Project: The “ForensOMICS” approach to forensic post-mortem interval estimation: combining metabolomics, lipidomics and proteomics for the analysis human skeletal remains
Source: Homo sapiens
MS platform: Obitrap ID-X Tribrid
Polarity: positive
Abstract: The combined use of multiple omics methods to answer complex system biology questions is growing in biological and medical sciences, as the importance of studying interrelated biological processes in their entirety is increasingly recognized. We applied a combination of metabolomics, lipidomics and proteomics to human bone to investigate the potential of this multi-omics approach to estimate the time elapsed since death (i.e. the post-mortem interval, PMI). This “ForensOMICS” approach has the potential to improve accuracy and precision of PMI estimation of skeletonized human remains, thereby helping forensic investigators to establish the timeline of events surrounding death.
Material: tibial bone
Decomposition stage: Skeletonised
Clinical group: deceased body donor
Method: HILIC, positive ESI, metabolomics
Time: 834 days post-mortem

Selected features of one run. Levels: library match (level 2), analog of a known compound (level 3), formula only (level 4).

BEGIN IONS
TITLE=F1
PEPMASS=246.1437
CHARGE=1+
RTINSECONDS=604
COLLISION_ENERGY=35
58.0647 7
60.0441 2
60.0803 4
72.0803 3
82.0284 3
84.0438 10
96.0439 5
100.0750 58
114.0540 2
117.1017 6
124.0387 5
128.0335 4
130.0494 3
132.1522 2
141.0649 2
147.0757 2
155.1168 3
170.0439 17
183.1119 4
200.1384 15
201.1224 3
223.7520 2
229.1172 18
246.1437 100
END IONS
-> Ion formula C10H20N3O4+; adduct and structure open. Likely class: Carboxylic acids and derivatives. Estimated probability 0.90.
Peak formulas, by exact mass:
- 58.0647 C3H8N+
- 60.0441 C2H6NO+
- 60.0803 C3H10N+
- 72.0803 C4H10N+
- 82.0284 C4H4NO+
- 84.0438 C4H6NO+
- 96.0439 C5H6NO+
- 100.0750 C5H10NO+
- 114.0540 C5H8NO2+
- 117.1017 C5H13N2O+
- 124.0387 C6H6NO2+
- 128.0335 C5H6NO3+
- 130.0494 C5H8NO3+
- 155.1168 C8H15N2O+ (C2H5NO3 lost)
- 183.1119 C9H15N2O2+ (CH5NO2 lost)
- 200.1384 C9H18N3O2+ (CH2O2 lost)
- 201.1224 C9H17N2O3+ (CH3NO lost)
- 229.1172 C10H17N2O4+ (NH3 lost)
- 246.1437 C10H20N3O4+ (precursor)

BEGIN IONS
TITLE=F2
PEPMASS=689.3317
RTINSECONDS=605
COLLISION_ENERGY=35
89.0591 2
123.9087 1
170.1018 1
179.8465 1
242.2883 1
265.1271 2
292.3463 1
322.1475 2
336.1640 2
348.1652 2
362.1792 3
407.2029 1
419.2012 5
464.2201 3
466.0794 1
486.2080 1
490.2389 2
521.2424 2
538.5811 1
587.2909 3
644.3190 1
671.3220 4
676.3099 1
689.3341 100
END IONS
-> Unknown.

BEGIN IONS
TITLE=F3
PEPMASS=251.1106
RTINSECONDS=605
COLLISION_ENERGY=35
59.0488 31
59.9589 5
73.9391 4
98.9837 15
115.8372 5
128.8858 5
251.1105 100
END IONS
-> Not annotated.

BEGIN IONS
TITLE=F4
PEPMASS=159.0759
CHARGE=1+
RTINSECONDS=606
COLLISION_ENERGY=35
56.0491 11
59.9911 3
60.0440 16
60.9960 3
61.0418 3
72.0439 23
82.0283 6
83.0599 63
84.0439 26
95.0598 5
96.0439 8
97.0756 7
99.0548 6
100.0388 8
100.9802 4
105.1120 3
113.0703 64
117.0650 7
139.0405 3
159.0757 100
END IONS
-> [M+H]+ of C6H10N2O3. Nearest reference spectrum 5-hydroxyectoine, C1NC(C)=NC(C(=O)O)C1O; the fit is partial, so an isomer is as likely.
Peak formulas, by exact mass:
- 56.0491 C3H6N+
- 60.0440 C2H6NO+ (C4H5NO2 lost)
- 72.0439 C3H6NO+ (C3H5NO2 lost)
- 83.0599 C4H7N2+ (C2H4O3 lost)
- 84.0439 C4H6NO+ (C2H5NO2 lost)
- 95.0598 C5H7N2+ (CH2O2 + H2O lost)
- 96.0439 C5H6NO+ (CH5NO2 lost)
- 99.0548 C4H7N2O+ (C2H4O2 lost)
- 100.0388 C4H6NO2+ (C2H5NO lost)
- 113.0703 C5H9N2O+ (CH2O2 lost)
- 117.0650 C4H9N2O2+ (C2H2O lost)
- 159.0757 C6H11N2O3+ (precursor)

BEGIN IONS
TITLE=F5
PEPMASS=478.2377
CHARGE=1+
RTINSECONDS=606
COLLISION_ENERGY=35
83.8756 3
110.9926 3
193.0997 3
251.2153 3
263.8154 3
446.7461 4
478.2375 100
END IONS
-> No confident match or formula.

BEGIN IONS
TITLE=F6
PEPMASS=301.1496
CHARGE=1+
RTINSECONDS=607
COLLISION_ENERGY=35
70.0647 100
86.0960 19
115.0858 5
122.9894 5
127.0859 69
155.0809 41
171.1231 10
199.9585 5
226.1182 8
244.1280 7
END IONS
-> C12H21N4O5+; most likely C12H20N4O5 as [M+H]+. No structure assigned. Likely class: Polypeptides. Estimated probability 0.97.
Peak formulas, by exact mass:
- 70.0647 C4H8N+
- 86.0960 C5H12N+
- 115.0858 C5H11N2O+
- 127.0859 C6H11N2O+
- 155.0809 C7H11N2O2+
- 171.1231 C7H15N4O+
- 226.1182 C10H16N3O3+ (C2H5NO2 lost)
- 244.1280 C10H18N3O4+ (C2H3NO lost)
Possible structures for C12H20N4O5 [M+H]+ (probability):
- CC(NC(=O)C1CCCN1C(=O)CN)C(=O)NCC(=O)O (in silico) (0.14)
- other (0.86)

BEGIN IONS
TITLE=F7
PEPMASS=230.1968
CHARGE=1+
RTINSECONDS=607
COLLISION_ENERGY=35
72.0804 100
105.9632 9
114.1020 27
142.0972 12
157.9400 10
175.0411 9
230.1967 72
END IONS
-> C10H24N5O+; most likely C10H23N5O as [M+H]+. No structure assigned. Likely class: Carboxylic acids and derivatives. Estimated probability 0.97.
Peak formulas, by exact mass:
- 72.0804 C4H10N+
- 114.1020 C5H12N3+
- 142.0972 C6H12N3O+ (C4H12N2 lost)
- 230.1967 C10H24N5O+ (precursor)
Possible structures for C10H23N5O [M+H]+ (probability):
- CC(C)C(N)C(=O)NCCCCNC(=N)N (in silico) (0.15)
- CC(C)C(NC(=O)C(N)CCCN)C(=N)N (0.04)
- N=C(NCCCCN)NCCCCNC=O (in silico) (0.03)
- other (0.78)

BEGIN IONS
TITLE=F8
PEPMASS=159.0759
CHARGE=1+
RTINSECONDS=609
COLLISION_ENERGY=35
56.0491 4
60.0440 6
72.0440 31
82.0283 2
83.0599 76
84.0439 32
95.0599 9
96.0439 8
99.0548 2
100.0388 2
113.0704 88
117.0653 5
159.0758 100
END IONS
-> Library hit: 5-hydroxyectoine; C6H10N2O3; [M+H]+; CC1=NC(C(=O)O)C(O)CN1.
Peak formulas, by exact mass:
- 56.0491 C3H6N+
- 60.0440 C2H6NO+ (C4H5NO2 lost)
- 72.0440 C3H6NO+ (C3H5NO2 lost)
- 83.0599 C4H7N2+ (C2H4O3 lost)
- 84.0439 C4H6NO+ (C2H5NO2 lost)
- 95.0599 C5H7N2+ (CH2O2 + H2O lost)
- 96.0439 C5H6NO+ (CH5NO2 lost)
- 99.0548 C4H7N2O+ (C2H4O2 lost)
- 100.0388 C4H6NO2+ (C2H5NO lost)
- 113.0704 C5H9N2O+ (CH2O2 lost)
- 117.0653 C4H9N2O2+ (C2H2O lost)
- 159.0758 C6H11N2O3+ (precursor)

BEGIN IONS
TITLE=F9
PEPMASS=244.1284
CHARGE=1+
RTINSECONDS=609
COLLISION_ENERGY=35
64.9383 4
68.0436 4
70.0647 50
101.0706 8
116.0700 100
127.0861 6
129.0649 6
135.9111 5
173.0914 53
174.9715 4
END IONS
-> Ion formula C10H18N3O4+; adduct and structure open. Estimated probability 1.00.
Peak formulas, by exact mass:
- 70.0647 C4H8N+
- 101.0706 C4H9N2O+
- 116.0700 C5H10NO2+
- 127.0861 C6H11N2O+
- 129.0649 C5H9N2O2+
- 173.0914 C7H13N2O3+ (C3H5NO lost)

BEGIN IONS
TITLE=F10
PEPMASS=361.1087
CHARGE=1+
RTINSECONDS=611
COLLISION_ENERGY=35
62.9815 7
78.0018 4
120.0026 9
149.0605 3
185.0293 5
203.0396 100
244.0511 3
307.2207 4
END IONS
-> No annotation.

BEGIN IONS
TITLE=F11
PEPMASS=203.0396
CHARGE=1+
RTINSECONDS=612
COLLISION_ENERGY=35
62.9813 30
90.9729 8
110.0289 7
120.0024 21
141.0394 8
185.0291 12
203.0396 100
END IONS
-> Unknown.

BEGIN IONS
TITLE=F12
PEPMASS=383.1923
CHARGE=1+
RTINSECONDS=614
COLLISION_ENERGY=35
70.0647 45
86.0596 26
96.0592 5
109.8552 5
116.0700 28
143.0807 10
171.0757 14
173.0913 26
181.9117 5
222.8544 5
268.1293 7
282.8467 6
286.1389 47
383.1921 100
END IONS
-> C17H27N4O6+; most likely C17H26N4O6 as [M+H]+. No structure assigned. Estimated probability 0.95.
Peak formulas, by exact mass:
- 70.0647 C4H8N+
- 86.0596 C4H8NO+
- 116.0700 C5H10NO2+
- 143.0807 C6H11N2O2+
- 171.0757 C7H11N2O3+
- 173.0913 C7H13N2O3+
- 268.1293 C14H20O5+•
- 286.1389 C12H20N3O5+ (C5H7NO lost)
- 383.1921 C17H27N4O6+ (precursor)
Possible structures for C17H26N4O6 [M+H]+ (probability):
- O=C(O)C1CCCN1C(=O)CNC(=O)C1CC(O)CN1C(=O)C1CCCN1 (in silico) (0.20)
- other (0.80)
